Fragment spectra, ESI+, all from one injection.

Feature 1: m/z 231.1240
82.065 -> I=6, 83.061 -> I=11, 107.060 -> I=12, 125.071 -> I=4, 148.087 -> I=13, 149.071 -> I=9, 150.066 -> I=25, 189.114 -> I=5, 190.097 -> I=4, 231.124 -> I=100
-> C12H15N4O+; most likely C12H14N4O as [M+H]+. No structure assigned. RT = 373 s.
Possible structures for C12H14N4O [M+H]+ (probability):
- Cc1cc(-n2c(C)nc(C)cc2=O)nc(C)n1 (in silico): 6%
- Cc1cc(N2N=C(C3CC3)CC2=O)nc(C)n1: 4%
- something else: 90%
Peak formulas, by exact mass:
- 82.065: C5H8N+
- 83.061: C4H7N2+
- 107.060: C6H7N2+
- 125.071: C6H9N2O+
- 148.087: C8H10N3+ loss of C4H5NO
- 149.071: C8H9N2O+ loss of C4H6N2
- 150.066: C7H8N3O+ loss of C5H7N
- 189.114: C10H13N4+ loss of C2H2O
- 190.097: C10H12N3O+ loss of C2H3N
- 231.124: C12H15N4O+ precursor

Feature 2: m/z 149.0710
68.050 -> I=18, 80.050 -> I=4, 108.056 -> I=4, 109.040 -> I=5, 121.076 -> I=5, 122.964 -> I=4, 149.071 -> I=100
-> The ion is C8H9N2O+. RT = 373 s.
Peak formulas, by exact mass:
- 68.050: C4H6N+ loss of C4H3NO
- 80.050: C5H6N+ loss of C3H3NO
- 109.040: C5H5N2O+ loss of C3H4
- 121.076: C7H9N2+ loss of CO
- 149.071: C8H9N2O+ precursor

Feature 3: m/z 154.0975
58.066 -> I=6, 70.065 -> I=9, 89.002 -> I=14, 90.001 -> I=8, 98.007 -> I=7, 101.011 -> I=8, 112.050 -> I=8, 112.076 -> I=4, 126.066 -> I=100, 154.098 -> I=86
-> The ion is C7H12N3O+. RT = 374 s.
Peak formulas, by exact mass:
- 58.066: C3H8N+ loss of C4H4N2O
- 70.065: C4H8N+ loss of C3H4N2O
- 112.050: C4H6N3O+ loss of C3H6
- 126.066: C5H8N3O+ loss of C2H4
- 154.098: C7H12N3O+ precursor

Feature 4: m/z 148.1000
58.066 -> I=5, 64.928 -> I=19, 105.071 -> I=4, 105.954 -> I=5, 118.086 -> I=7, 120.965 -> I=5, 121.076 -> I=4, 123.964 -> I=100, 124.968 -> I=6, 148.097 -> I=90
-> Unassigned. RT = 380 s

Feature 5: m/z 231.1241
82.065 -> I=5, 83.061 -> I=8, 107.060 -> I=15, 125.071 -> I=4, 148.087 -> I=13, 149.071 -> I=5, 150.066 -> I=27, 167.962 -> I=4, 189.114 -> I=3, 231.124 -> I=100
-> C12H15N4O+; most likely C12H14N4O as [M+H]+. No structure assigned. RT = 383 s.
Possible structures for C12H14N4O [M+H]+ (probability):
- Cc1cc(-n2c(C)nc(C)cc2=O)nc(C)n1 (in silico): 6%
- Cc1cc(N2N=C(C3CC3)CC2=O)nc(C)n1: 4%
- something else: 90%
Peak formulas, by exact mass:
- 82.065: C5H8N+
- 83.061: C4H7N2+
- 107.060: C6H7N2+
- 125.071: C6H9N2O+
- 148.087: C8H10N3+ loss of C4H5NO
- 149.071: C8H9N2O+ loss of C4H6N2
- 150.066: C7H8N3O+ loss of C5H7N
- 189.114: C10H13N4+ loss of C2H2O
- 231.124: C12H15N4O+ precursor

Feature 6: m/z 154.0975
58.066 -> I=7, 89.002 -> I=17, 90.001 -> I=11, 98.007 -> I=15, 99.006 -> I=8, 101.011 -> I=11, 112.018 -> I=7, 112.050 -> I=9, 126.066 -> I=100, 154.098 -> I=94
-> The ion is C7H12N3O+. RT = 384 s.
Peak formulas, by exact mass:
- 58.066: C3H8N+ loss of C4H4N2O
- 112.050: C4H6N3O+ loss of C3H6
- 126.066: C5H8N3O+ loss of C2H4
- 154.098: C7H12N3O+ precursor

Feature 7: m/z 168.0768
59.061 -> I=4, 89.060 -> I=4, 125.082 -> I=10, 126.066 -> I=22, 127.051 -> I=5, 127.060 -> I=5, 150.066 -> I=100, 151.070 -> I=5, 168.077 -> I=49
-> C7H10N3O2+; most likely C7H9N3O2 as [M+H]+. No structure assigned. RT = 386 s.
Possible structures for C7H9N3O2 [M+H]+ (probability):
- N-(6-methoxypyrimidin-4-yl)acetamide, COc1cc(NC(C)=O)ncn1: 6%
- CC(=O)c1c(N)nc(C)[nH]c1=O (in silico): 4%
- N-(2-methyl-6-oxo-1H-pyrimidin-4-yl)acetamide, CC(=O)Nc1cc(=O)[nH]c(C)n1 (in silico): 3%
- something else: 87%
Peak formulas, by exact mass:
- 59.061: C2H7N2+
- 126.066: C5H8N3O+ loss of C2H2O
- 150.066: C7H8N3O+ loss of H2O
- 168.077: C7H10N3O2+ precursor

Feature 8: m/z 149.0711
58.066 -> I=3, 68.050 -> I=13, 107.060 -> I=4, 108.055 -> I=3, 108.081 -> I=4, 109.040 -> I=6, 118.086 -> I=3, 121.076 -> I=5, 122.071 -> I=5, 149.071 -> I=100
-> The ion is C8H9N2O+. RT = 386 s.
Peak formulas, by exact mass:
- 68.050: C4H6N+ loss of C4H3NO
- 107.060: C6H7N2+ loss of C2H2O
- 109.040: C5H5N2O+ loss of C3H4
- 121.076: C7H9N2+ loss of CO
- 149.071: C8H9N2O+ precursor

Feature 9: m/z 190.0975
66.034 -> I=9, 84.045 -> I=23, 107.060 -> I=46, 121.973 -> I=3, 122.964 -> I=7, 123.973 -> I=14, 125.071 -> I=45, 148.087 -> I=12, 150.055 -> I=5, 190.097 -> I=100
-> The ion is C10H12N3O+. RT = 390 s.
Peak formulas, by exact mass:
- 66.034: C4H4N+
- 84.045: C4H6NO+
- 107.060: C6H7N2+ loss of C4H5NO
- 125.071: C6H9N2O+ loss of C4H3N
- 148.087: C8H10N3+ loss of C2H2O
- 190.097: C10H12N3O+ precursor

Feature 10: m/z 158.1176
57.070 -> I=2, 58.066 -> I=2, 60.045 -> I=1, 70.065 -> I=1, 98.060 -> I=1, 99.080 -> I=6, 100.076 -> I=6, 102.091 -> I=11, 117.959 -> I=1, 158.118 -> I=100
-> The ion is C8H16NO2+. RT = 392 s.
Peak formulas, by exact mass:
- 57.070: C4H9+
- 58.066: C3H8N+
- 60.045: C2H6NO+ loss of C6H10O
- 70.065: C4H8N+ loss of C4H8O2
- 98.060: C5H8NO+ loss of C3H8O
- 99.080: C6H11O+ loss of C2H5NO
- 100.076: C5H10NO+ loss of C3H6O
- 102.091: C5H12NO+ loss of C3H4O
- 158.118: C8H16NO2+ precursor

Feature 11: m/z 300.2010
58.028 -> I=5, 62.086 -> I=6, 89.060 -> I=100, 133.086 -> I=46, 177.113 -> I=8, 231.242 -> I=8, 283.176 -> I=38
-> Hexaethylene glycol, OCCOCCOCCOCCOCCOCCO; C12H26O7, [M+NH4]+. No standard was run. Class: Organooxygen compounds. RT = 393 s.
Possible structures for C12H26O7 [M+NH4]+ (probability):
- Hexaethylene glycol, OCCOCCOCCOCCOCCOCCO: 93%
- something else: 7%
Peak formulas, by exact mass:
- 89.060: C4H9O2+ (piece *CCOCCO)
- 133.086: C6H13O3+ (piece *CCOCCOCCO)
- 283.176: C12H27O7+ loss of NH3

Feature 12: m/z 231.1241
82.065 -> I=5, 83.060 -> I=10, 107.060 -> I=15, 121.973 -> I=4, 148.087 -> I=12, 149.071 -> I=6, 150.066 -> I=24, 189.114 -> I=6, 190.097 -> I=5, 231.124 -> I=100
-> C12H15N4O+; most likely C12H14N4O as [M+H]+. No structure assigned. RT = 393 s.
Possible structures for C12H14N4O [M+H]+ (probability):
- Cc1cc(-n2c(C)nc(C)cc2=O)nc(C)n1 (in silico): 6%
- Cc1cc(N2N=C(C3CC3)CC2=O)nc(C)n1: 4%
- something else: 90%
Peak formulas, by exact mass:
- 82.065: C5H8N+
- 83.060: C4H7N2+
- 107.060: C6H7N2+
- 148.087: C8H10N3+ loss of C4H5NO
- 149.071: C8H9N2O+ loss of C4H6N2
- 150.066: C7H8N3O+ loss of C5H7N
- 189.114: C10H13N4+ loss of C2H2O
- 190.097: C10H12N3O+ loss of C2H3N
- 231.124: C12H15N4O+ precursor

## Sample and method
Source given for the study: environmental samples
Instrument: Q Exactive
Preparation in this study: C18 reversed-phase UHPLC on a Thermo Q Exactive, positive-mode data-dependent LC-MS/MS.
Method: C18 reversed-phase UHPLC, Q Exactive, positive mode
Study: EMP 500 Metabolomics
Tags: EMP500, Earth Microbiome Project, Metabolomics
